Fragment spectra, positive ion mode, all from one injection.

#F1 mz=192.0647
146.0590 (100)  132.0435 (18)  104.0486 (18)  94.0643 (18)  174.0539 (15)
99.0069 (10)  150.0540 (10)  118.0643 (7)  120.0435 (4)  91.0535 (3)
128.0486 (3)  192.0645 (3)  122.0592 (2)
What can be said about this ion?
Ion C10H10NO3+, likely [M+H]+ of C10H9NO3; structure open. Observed at 4.6 min.
Fragment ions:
94.0643 C6H8N+ (C4H2O3 lost)
99.0069 C4H3O3+ (C6H7N lost)
104.0486 C7H6N+ (C3H4O3 lost)
118.0643 C8H8N+ (C2H2O3 lost)
120.0435 C7H6NO+ (C3H4O2 lost)
132.0435 C8H6NO+ (C2H4O2 lost)
146.0590 C9H8NO+ (CH2O2 lost)
150.0540 C8H8NO2+ (C2H2O lost)
174.0539 C10H8NO2+ (H2O lost)
192.0645 C10H10NO3+ (precursor)

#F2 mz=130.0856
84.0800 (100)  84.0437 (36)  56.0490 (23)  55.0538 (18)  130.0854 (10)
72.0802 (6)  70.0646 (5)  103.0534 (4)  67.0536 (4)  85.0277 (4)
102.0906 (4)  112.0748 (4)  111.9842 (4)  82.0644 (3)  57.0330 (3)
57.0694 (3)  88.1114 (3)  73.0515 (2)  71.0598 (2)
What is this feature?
Ion formula C6H12NO2+; adduct and structure open. Observed at 4.6 min.
Fragment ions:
55.0538 C4H7+ (C2H5NO2 lost)
56.0490 C3H6N+ (C3H6O2 lost)
67.0536 C5H7+ (CH5NO2 lost)
70.0646 C4H8N+ (C2H4O2 lost)
72.0802 C4H10N+ (C2H2O2 lost)
84.0437 C4H6NO+ (C2H6O lost)
84.0800 C5H10N+ (CH2O2 lost)
85.0277 C4H5O2+ (C2H7N lost)
130.0854 C6H12NO2+ (precursor)

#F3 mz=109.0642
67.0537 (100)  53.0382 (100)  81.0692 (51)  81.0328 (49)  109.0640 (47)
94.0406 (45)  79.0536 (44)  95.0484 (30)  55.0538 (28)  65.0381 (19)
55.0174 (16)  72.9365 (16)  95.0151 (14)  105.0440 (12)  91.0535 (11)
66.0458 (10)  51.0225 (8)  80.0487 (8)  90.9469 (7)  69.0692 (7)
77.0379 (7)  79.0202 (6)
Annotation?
Ion C7H9O+, likely [M+H]+ of C7H8O; structure open. Observed at 4.6 min.
Fragment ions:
51.0225 C4H3+ (C3H6O lost)
53.0382 C4H5+ (C3H4O lost)
55.0174 C3H3O+ (C4H6 lost)
55.0538 C4H7+ (C3H2O lost)
65.0381 C5H5+ (C2H4O lost)
67.0537 C5H7+ (C2H2O lost)
77.0379 C6H5+ (CH4O lost)
79.0536 C6H7+ (CH2O lost)
81.0328 C5H5O+ (C2H4 lost)
81.0692 C6H9+ (CO lost)
91.0535 C7H7+ (H2O lost)
94.0406 C6H6O+•
95.0484 C6H7O+ (CH2 lost)
109.0640 C7H9O+ (precursor)

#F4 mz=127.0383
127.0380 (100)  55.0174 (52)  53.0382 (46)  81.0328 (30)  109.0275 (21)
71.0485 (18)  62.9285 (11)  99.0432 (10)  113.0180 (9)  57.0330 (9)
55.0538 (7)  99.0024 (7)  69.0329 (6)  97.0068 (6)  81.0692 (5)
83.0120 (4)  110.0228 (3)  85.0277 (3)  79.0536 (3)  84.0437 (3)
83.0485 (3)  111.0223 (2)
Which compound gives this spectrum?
Ion formula C6H7O3+; adduct and structure open. Observed at 4.6 min.
Fragment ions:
53.0382 C4H5+ (C2H2O3 lost)
55.0174 C3H3O+ (C3H4O2 lost)
55.0538 C4H7+ (C2O3 lost)
57.0330 C3H5O+ (C3H2O2 lost)
69.0329 C4H5O+ (C2H2O2 lost)
71.0485 C4H7O+ (C2O2 lost)
81.0328 C5H5O+ (CH2O2 lost)
83.0120 C4H3O2+ (C2H4O lost)
83.0485 C5H7O+ (CO2 lost)
85.0277 C4H5O2+ (C2H2O lost)
99.0432 C5H7O2+ (CO lost)
109.0275 C6H5O2+ (H2O lost)
127.0380 C6H7O3+ (precursor)

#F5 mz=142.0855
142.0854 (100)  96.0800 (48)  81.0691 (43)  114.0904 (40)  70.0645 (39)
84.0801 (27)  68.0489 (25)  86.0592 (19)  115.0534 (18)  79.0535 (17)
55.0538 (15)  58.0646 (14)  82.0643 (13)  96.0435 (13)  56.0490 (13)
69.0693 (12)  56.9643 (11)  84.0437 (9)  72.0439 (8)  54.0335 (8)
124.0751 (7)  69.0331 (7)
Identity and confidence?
Ion formula C7H12NO2+; adduct and structure open. Observed at 4.6 min.
Fragment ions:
54.0335 C3H4N+ (C4H8O2 lost)
55.0538 C4H7+ (C3H5NO2 lost)
56.0490 C3H6N+ (C4H6O2 lost)
58.0646 C3H8N+ (C4H4O2 lost)
68.0489 C4H6N+ (C3H6O2 lost)
69.0331 C4H5O+ (C3H7NO lost)
69.0693 C5H9+ (C2H3NO2 lost)
70.0645 C4H8N+ (C3H4O2 lost)
72.0439 C3H6NO+ (C4H6O lost)
79.0535 C6H7+ (CH5NO2 lost)
81.0691 C6H9+ (CH3NO2 lost)
82.0643 C5H8N+ (C2H4O2 lost)
84.0437 C4H6NO+ (C3H6O lost)
84.0801 C5H10N+ (C2H2O2 lost)
86.0592 C4H8NO+ (C3H4O lost)
96.0435 C5H6NO+ (C2H6O lost)
96.0800 C6H10N+ (CH2O2 lost)
114.0904 C6H12NO+ (CO lost)
124.0751 C7H10NO+ (H2O lost)
142.0854 C7H12NO2+ (precursor)

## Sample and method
Source: Homo sapiens
MS platform: Orbitrap Fusion Lumos
Material: plasma (NIST RM 8231 suite)
Method: C18 HSS T3, positive mode
Extract: cold ethanol protein precipitation
Group: suite 1 material A
Data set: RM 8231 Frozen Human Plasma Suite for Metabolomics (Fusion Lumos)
